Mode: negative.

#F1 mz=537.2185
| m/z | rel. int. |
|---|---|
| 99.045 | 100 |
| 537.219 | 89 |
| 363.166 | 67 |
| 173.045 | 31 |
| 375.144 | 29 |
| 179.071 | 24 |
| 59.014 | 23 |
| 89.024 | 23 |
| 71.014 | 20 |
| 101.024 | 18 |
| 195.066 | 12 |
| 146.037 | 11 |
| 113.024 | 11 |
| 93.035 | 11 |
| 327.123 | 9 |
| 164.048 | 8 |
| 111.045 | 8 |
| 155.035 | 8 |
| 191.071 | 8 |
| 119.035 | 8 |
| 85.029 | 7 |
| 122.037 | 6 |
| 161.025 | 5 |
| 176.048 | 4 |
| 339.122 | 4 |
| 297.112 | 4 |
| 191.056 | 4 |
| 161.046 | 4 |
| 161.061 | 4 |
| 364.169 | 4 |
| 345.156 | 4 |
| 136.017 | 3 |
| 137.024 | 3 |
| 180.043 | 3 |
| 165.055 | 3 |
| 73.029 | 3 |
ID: Ion formula C23H37O14-; adduct and structure open. Collision energy 27.5.
Peak formulas, by exact mass: m/z 59.014 C2H3O2-; m/z 71.014 C3H3O2-; m/z 85.029 C4H5O2-; m/z 89.024 C3H5O3-; m/z 93.035 C6H5O-; m/z 99.045 C5H7O2-; m/z 101.024 C4H5O3-; m/z 111.045 C6H7O2-; m/z 113.024 C5H5O3-; m/z 119.035 C4H7O4-; m/z 146.037 C9H6O2-•; m/z 155.035 C7H7O4-; m/z 161.025 C9H5O3-; m/z 173.045 C7H9O5-; m/z 179.071 C10H11O3-; m/z 191.056 C7H11O6-; m/z 191.071 C11H11O3-; m/z 195.066 C10H11O4-; m/z 537.219 precursor

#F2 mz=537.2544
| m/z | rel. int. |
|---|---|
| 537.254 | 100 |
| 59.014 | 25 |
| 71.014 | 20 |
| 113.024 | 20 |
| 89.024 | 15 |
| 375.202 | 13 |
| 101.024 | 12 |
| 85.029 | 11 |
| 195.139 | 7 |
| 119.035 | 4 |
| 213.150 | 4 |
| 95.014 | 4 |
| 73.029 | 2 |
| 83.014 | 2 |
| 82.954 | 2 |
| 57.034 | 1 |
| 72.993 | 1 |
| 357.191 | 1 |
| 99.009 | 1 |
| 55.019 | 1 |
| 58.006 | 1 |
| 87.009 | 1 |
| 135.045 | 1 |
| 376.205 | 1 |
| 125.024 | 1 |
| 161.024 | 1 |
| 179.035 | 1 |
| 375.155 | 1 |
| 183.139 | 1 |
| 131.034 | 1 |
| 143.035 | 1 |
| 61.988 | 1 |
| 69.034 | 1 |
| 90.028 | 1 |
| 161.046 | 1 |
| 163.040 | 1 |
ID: Likely formula C24H42O13 ([M-H]-, ion C24H41O13-). Class: Fatty Acyls. Collision energy 27.5.
Peak formulas, by exact mass: m/z 55.019 C3H3O-; m/z 57.034 C3H5O-; m/z 59.014 C2H3O2-; m/z 71.014 C3H3O2-; m/z 72.993 C2HO3-; m/z 73.029 C3H5O2-; m/z 83.014 C4H3O2-; m/z 85.029 C4H5O2-; m/z 87.009 C3H3O3-; m/z 89.024 C3H5O3-; m/z 95.014 C5H3O2-; m/z 99.009 C4H3O3-; m/z 101.024 C4H5O3-; m/z 113.024 C5H5O3-; m/z 119.035 C4H7O4-; m/z 135.045 C8H7O2-; m/z 195.139 C12H19O2-; m/z 213.150 C12H21O3-; m/z 537.254 precursor

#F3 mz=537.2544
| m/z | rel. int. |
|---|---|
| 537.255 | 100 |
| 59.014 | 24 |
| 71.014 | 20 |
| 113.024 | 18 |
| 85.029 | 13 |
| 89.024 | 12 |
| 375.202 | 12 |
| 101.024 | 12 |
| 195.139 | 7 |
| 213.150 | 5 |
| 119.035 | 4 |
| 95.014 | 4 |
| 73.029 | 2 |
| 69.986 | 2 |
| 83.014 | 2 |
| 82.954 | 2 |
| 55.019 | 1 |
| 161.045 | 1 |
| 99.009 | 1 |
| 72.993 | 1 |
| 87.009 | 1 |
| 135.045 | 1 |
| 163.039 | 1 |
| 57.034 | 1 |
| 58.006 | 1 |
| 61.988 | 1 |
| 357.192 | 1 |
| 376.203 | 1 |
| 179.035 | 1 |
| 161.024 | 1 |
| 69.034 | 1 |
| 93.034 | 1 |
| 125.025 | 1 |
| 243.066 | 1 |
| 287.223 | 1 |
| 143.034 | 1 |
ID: Likely formula C24H42O13 ([M-H]-, ion C24H41O13-). Class: Fatty Acyls. Collision energy 27.5.
Peak formulas, by exact mass: m/z 55.019 C3H3O-; m/z 57.034 C3H5O-; m/z 59.014 C2H3O2-; m/z 71.014 C3H3O2-; m/z 72.993 C2HO3-; m/z 73.029 C3H5O2-; m/z 83.014 C4H3O2-; m/z 85.029 C4H5O2-; m/z 87.009 C3H3O3-; m/z 89.024 C3H5O3-; m/z 95.014 C5H3O2-; m/z 99.009 C4H3O3-; m/z 101.024 C4H5O3-; m/z 113.024 C5H5O3-; m/z 119.035 C4H7O4-; m/z 135.045 C8H7O2-; m/z 161.045 C6H9O5-; m/z 195.139 C12H19O2-; m/z 213.150 C12H21O3-; m/z 357.192 C18H29O7-; m/z 537.255 precursor

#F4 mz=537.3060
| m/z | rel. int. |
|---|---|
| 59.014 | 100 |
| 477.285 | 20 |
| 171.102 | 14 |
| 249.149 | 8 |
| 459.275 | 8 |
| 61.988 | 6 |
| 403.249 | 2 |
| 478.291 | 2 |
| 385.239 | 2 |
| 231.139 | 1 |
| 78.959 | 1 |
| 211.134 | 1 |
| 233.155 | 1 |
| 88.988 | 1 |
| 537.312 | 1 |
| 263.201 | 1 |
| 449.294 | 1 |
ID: Ion formula C29H45O9-; adduct and structure open. Collision energy 27.5.
Peak formulas, by exact mass: m/z 59.014 C2H3O2-; m/z 171.102 C9H15O3-; m/z 249.149 C15H21O3-; m/z 459.275 C27H39O6-; m/z 537.312 precursor

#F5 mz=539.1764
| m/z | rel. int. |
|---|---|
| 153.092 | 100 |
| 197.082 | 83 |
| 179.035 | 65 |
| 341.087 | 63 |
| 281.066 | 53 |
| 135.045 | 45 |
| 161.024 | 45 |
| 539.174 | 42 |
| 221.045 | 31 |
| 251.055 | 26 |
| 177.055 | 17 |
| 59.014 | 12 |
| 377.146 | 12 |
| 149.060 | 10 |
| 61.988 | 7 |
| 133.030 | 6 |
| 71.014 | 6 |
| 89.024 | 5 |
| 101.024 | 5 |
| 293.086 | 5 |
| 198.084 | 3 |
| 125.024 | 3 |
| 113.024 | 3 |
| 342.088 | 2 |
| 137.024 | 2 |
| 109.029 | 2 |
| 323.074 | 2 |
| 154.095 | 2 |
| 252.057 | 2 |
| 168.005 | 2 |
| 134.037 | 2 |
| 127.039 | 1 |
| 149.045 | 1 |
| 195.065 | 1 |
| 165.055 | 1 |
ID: Likely formula C25H32O13 ([M-H]-, ion C25H31O13-). Collision energy 27.5.
Structure candidates for C25H32O13 [M-H]-, most likely first: CC1CCC(C(COC2OC(COC(=O)C=Cc3ccc(O)c(O)c3)C(O)C(O)C2O)C(=O)O)C1C(=O)O (in silico): 20%; other: 80%
Peak formulas, by exact mass: m/z 59.014 C2H3O2-; m/z 71.014 C3H3O2-; m/z 89.024 C3H5O3-; m/z 133.030 C8H5O2-; m/z 135.045 C8H7O2-; m/z 153.092 C9H13O2-; m/z 161.024 C9H5O3-; m/z 177.055 C10H9O3-; m/z 179.035 C9H7O4-; m/z 197.082 C10H13O4-; m/z 221.045 C11H9O5-; m/z 377.146 C16H25O10-; m/z 539.174 precursor

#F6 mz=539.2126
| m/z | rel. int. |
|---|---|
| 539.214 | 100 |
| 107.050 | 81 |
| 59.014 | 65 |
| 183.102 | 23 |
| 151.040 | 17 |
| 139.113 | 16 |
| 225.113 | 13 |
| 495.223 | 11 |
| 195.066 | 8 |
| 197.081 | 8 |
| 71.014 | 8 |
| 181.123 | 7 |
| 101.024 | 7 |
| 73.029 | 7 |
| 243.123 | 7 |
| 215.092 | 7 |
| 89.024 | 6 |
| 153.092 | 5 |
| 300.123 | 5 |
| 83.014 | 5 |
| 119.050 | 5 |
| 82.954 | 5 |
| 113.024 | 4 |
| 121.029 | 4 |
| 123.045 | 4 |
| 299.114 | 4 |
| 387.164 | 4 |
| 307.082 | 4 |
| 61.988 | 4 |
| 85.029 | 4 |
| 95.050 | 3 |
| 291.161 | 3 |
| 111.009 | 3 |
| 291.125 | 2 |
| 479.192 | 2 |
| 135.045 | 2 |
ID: Likely formula C26H36O12 ([M-H]-, ion C26H35O12-). Collision energy 27.5.
Peak formulas, by exact mass: m/z 59.014 C2H3O2-; m/z 71.014 C3H3O2-; m/z 73.029 C3H5O2-; m/z 83.014 C4H3O2-; m/z 85.029 C4H5O2-; m/z 89.024 C3H5O3-; m/z 101.024 C4H5O3-; m/z 107.050 C7H7O-; m/z 113.024 C5H5O3-; m/z 119.050 C8H7O-; m/z 121.029 C7H5O2-; m/z 123.045 C7H7O2-; m/z 139.113 C9H15O-; m/z 151.040 C8H7O3-; m/z 153.092 C9H13O2-; m/z 181.123 C11H17O2-; m/z 183.102 C10H15O3-; m/z 195.066 C10H11O4-; m/z 215.092 C10H15O5-; m/z 225.113 C12H17O4-; m/z 299.114 C14H19O7-; m/z 307.082 C15H15O7-; m/z 539.214 precursor

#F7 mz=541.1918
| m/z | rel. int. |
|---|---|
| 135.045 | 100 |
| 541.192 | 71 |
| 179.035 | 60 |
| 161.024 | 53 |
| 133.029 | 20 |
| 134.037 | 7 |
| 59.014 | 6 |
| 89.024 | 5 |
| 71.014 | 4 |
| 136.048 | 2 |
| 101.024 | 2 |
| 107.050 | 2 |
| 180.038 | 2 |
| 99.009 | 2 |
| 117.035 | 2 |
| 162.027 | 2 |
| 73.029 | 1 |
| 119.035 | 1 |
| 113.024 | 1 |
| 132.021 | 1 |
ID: Likely formula C25H34O13 ([M-H]-, ion C25H33O13-). Collision energy 27.5.
Peak formulas, by exact mass: m/z 59.014 C2H3O2-; m/z 71.014 C3H3O2-; m/z 89.024 C3H5O3-; m/z 133.029 C8H5O2-; m/z 135.045 C8H7O2-; m/z 161.024 C9H5O3-; m/z 179.035 C9H7O4-; m/z 541.192 precursor

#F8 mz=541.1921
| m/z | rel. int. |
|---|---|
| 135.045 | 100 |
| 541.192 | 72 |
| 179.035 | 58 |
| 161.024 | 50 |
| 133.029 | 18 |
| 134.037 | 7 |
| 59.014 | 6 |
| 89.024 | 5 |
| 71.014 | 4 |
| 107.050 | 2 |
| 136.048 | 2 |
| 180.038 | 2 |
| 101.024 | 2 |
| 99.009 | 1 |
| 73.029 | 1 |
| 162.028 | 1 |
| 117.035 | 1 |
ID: Likely formula C25H34O13 ([M-H]-, ion C25H33O13-). Collision energy 27.5.
Peak formulas, by exact mass: m/z 59.014 C2H3O2-; m/z 89.024 C3H5O3-; m/z 133.029 C8H5O2-; m/z 135.045 C8H7O2-; m/z 161.024 C9H5O3-; m/z 179.035 C9H7O4-; m/z 541.192 precursor

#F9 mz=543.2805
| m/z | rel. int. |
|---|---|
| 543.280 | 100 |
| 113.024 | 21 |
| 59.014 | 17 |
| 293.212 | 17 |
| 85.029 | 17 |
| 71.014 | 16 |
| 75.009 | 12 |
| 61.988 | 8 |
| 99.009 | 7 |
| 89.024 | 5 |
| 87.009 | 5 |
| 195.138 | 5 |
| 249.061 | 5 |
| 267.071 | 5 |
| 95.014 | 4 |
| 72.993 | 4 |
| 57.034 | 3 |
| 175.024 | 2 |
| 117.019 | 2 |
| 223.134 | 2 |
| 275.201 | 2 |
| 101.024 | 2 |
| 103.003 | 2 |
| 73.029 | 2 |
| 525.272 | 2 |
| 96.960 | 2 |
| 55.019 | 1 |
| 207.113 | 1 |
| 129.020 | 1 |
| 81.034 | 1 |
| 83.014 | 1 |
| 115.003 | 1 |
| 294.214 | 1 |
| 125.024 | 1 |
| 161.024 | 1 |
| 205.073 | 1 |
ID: Ion formula C27H43O11-; adduct and structure open. Collision energy 27.5.
Peak formulas, by exact mass: m/z 55.019 C3H3O-; m/z 57.034 C3H5O-; m/z 59.014 C2H3O2-; m/z 71.014 C3H3O2-; m/z 72.993 C2HO3-; m/z 73.029 C3H5O2-; m/z 75.009 C2H3O3-; m/z 81.034 C5H5O-; m/z 83.014 C4H3O2-; m/z 85.029 C4H5O2-; m/z 87.009 C3H3O3-; m/z 89.024 C3H5O3-; m/z 95.014 C5H3O2-; m/z 99.009 C4H3O3-; m/z 101.024 C4H5O3-; m/z 103.003 C3H3O4-; m/z 113.024 C5H5O3-; m/z 115.003 C4H3O4-; m/z 117.019 C4H5O4-; m/z 125.024 C6H5O3-; m/z 129.020 C5H5O4-; m/z 161.024 C9H5O3-; m/z 175.024 C6H7O6-; m/z 205.073 C8H13O6-; m/z 223.134 C13H19O3-; m/z 249.061 C9H13O8-; m/z 525.272 C27H41O10-; m/z 543.280 precursor

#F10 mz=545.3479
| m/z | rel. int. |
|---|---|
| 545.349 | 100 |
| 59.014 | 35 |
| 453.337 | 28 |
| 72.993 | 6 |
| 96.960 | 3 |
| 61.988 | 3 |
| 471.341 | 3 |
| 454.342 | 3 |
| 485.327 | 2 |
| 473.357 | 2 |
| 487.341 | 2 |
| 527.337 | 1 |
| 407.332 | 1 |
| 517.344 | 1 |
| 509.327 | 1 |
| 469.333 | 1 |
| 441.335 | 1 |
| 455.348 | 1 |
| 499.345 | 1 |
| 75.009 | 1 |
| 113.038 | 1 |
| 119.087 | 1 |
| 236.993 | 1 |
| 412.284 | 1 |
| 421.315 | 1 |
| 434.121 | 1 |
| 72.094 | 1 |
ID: Ion formula C32H49O7-; adduct and structure open. Collision energy 27.5.
Peak formulas, by exact mass: m/z 59.014 C2H3O2-; m/z 72.993 C2HO3-; m/z 407.332 C29H43O-; m/z 485.327 C30H45O5-; m/z 545.349 precursor

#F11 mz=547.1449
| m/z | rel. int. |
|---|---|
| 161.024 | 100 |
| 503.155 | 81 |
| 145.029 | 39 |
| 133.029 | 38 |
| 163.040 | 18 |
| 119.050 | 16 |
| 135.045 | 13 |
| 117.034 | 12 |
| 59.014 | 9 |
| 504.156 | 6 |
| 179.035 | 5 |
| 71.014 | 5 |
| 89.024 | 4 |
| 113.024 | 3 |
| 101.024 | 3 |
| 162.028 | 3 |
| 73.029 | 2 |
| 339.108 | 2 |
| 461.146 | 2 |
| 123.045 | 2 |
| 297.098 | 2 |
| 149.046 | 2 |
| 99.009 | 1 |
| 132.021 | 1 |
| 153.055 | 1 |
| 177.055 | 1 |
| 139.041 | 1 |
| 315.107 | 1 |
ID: Likely formula C26H28O13 ([M-H]-, ion C26H27O13-). Collision energy 27.5.
Peak formulas, by exact mass: m/z 59.014 C2H3O2-; m/z 71.014 C3H3O2-; m/z 117.034 C8H5O-; m/z 119.050 C8H7O-; m/z 133.029 C8H5O2-; m/z 135.045 C8H7O2-; m/z 145.029 C9H5O2-; m/z 161.024 C9H5O3-; m/z 163.040 C9H7O3-; m/z 179.035 C9H7O4-

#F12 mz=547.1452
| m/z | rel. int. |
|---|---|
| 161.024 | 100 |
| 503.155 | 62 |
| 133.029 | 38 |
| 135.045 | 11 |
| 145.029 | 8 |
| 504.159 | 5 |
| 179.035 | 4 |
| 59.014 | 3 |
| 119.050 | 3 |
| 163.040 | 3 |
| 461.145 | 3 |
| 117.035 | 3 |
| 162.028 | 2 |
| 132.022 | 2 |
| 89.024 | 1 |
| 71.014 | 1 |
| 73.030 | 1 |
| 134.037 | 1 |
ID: Likely formula C26H28O13 ([M-H]-, ion C26H27O13-). Collision energy 27.5.
Peak formulas, by exact mass: m/z 133.029 C8H5O2-; m/z 135.045 C8H7O2-; m/z 145.029 C9H5O2-; m/z 161.024 C9H5O3-; m/z 179.035 C9H7O4-

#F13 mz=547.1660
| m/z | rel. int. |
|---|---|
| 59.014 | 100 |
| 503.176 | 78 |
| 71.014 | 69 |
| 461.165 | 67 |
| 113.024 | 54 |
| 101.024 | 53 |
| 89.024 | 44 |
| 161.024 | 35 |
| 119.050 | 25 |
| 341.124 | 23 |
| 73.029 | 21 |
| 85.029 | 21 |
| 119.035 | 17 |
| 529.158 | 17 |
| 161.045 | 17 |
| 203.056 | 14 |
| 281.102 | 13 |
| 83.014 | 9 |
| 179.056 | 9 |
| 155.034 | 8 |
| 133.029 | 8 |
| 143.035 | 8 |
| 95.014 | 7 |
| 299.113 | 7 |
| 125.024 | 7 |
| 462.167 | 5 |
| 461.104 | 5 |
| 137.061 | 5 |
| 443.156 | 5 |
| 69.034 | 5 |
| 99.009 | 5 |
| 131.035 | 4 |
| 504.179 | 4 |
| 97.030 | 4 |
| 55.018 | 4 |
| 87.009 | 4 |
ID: Likely formula C23H32O15 ([M-H]-, ion C23H31O15-). Collision energy 27.5.
Peak formulas, by exact mass: m/z 59.014 C2H3O2-; m/z 69.034 C4H5O-; m/z 71.014 C3H3O2-; m/z 73.029 C3H5O2-; m/z 83.014 C4H3O2-; m/z 85.029 C4H5O2-; m/z 89.024 C3H5O3-; m/z 95.014 C5H3O2-; m/z 99.009 C4H3O3-; m/z 101.024 C4H5O3-; m/z 113.024 C5H5O3-; m/z 119.035 C4H7O4-; m/z 119.050 C8H7O-; m/z 125.024 C6H5O3-; m/z 131.035 C5H7O4-; m/z 133.029 C8H5O2-; m/z 137.061 C8H9O2-; m/z 143.035 C6H7O4-; m/z 155.034 C7H7O4-; m/z 161.024 C9H5O3-; m/z 179.056 C6H11O6-; m/z 203.056 C8H11O6-; m/z 443.156 C20H27O11-; m/z 529.158 C23H29O14-

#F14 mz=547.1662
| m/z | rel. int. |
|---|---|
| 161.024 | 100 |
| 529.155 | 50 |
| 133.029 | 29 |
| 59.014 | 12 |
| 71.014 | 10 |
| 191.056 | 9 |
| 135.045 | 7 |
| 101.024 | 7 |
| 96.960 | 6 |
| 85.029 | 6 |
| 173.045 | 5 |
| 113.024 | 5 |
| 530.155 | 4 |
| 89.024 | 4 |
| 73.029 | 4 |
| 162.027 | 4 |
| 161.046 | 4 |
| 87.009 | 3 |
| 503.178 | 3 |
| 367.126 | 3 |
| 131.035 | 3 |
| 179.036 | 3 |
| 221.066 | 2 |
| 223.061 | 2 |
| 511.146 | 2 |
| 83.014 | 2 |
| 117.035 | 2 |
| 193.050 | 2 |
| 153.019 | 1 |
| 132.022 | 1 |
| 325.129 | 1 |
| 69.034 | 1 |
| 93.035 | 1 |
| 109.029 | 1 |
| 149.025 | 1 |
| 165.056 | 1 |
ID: Likely formula C23H32O15 ([M-H]-, ion C23H31O15-). Collision energy 27.5.
Peak formulas, by exact mass: m/z 59.014 C2H3O2-; m/z 71.014 C3H3O2-; m/z 73.029 C3H5O2-; m/z 85.029 C4H5O2-; m/z 89.024 C3H5O3-; m/z 101.024 C4H5O3-; m/z 113.024 C5H5O3-; m/z 133.029 C8H5O2-; m/z 135.045 C8H7O2-; m/z 161.024 C9H5O3-; m/z 173.045 C7H9O5-; m/z 191.056 C7H11O6-

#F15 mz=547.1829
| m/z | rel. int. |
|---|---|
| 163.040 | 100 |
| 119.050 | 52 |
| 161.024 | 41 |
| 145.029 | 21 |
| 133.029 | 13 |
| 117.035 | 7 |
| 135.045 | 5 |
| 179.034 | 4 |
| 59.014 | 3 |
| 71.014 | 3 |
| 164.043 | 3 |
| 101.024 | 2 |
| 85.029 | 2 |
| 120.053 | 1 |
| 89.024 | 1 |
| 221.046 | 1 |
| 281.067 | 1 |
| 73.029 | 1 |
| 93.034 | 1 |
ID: Likely formula C27H32O12 ([M-H]-, ion C27H31O12-). Collision energy 27.5.
Peak formulas, by exact mass: m/z 117.035 C8H5O-; m/z 119.050 C8H7O-; m/z 133.029 C8H5O2-; m/z 135.045 C8H7O2-; m/z 145.029 C9H5O2-; m/z 161.024 C9H5O3-; m/z 163.040 C9H7O3-

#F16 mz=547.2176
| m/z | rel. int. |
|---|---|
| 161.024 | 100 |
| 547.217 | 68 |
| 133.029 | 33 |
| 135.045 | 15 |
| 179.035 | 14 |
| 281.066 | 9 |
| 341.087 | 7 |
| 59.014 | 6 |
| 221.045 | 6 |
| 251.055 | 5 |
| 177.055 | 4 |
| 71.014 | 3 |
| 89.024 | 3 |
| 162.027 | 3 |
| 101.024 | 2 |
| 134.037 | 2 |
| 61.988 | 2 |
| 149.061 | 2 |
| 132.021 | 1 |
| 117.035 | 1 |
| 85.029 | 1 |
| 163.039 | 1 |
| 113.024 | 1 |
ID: Likely formula C28H36O11 ([M-H]-, ion C28H35O11-). Collision energy 27.5.
Structure candidates for C28H36O11 [M-H]-, most likely first: CC(=O)C=CC1=C(C)C(O)C(OC2OC(COC(=O)C=Cc3ccc(O)c(O)c3)C(O)C(O)C2O)CC1(C)C: 30%; CC1=CC(=O)CC(C)(C)C1(O)C=CC(C)OC1OC(COC(=O)C=Cc2ccc(O)c(O)c2)C(O)C(O)C1O: 29%; other: 41%
Peak formulas, by exact mass: m/z 59.014 C2H3O2-; m/z 133.029 C8H5O2-; m/z 135.045 C8H7O2-; m/z 161.024 C9H5O3-; m/z 179.035 C9H7O4-; m/z 221.045 C11H9O5-; m/z 547.217 precursor

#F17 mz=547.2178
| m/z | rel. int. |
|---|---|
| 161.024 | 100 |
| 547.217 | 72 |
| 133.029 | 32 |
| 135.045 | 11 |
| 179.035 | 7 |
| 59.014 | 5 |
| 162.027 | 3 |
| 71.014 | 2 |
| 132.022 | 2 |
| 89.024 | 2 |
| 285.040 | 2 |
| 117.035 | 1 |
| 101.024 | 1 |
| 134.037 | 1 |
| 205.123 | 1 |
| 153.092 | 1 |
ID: Likely formula C28H36O11 ([M-H]-, ion C28H35O11-). Collision energy 27.5.
Structure candidates for C28H36O11 [M-H]-, most likely first: CC(=O)C=CC1=C(C)C(O)C(OC2OC(COC(=O)C=Cc3ccc(O)c(O)c3)C(O)C(O)C2O)CC1(C)C: 30%; CC1=CC(=O)CC(C)(C)C1(O)C=CC(C)OC1OC(COC(=O)C=Cc2ccc(O)c(O)c2)C(O)C(O)C1O: 29%; other: 41%
Peak formulas, by exact mass: m/z 59.014 C2H3O2-; m/z 133.029 C8H5O2-; m/z 135.045 C8H7O2-; m/z 161.024 C9H5O3-; m/z 179.035 C9H7O4-; m/z 547.217 precursor

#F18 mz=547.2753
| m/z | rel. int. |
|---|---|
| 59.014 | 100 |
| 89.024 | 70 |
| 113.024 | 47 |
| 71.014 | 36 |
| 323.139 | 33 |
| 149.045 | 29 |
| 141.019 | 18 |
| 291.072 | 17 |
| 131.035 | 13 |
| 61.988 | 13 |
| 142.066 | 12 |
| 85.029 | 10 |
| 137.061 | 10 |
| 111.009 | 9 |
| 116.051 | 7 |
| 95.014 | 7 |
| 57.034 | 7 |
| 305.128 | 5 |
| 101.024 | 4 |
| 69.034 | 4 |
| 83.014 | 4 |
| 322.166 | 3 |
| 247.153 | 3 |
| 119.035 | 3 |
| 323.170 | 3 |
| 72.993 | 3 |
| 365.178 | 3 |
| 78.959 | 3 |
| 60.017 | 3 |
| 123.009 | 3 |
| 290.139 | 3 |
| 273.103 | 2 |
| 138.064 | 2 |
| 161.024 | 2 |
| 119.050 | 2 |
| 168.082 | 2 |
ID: Ion formula C26H43O12-; adduct and structure open. Collision energy 27.5.
Peak formulas, by exact mass: m/z 57.034 C3H5O-; m/z 59.014 C2H3O2-; m/z 69.034 C4H5O-; m/z 71.014 C3H3O2-; m/z 85.029 C4H5O2-; m/z 89.024 C3H5O3-; m/z 95.014 C5H3O2-; m/z 101.024 C4H5O3-; m/z 111.009 C5H3O3-; m/z 113.024 C5H5O3-; m/z 131.035 C5H7O4-; m/z 137.061 C8H9O2-; m/z 141.019 C6H5O4-; m/z 149.045 C5H9O5-; m/z 291.072 C11H15O9-

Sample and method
Study organism: Osmanthus fragrans
MS platform: Q Exactive
Study: Reference metabolome of Osmanthus fragrans, several tissues, redundant spectra removed
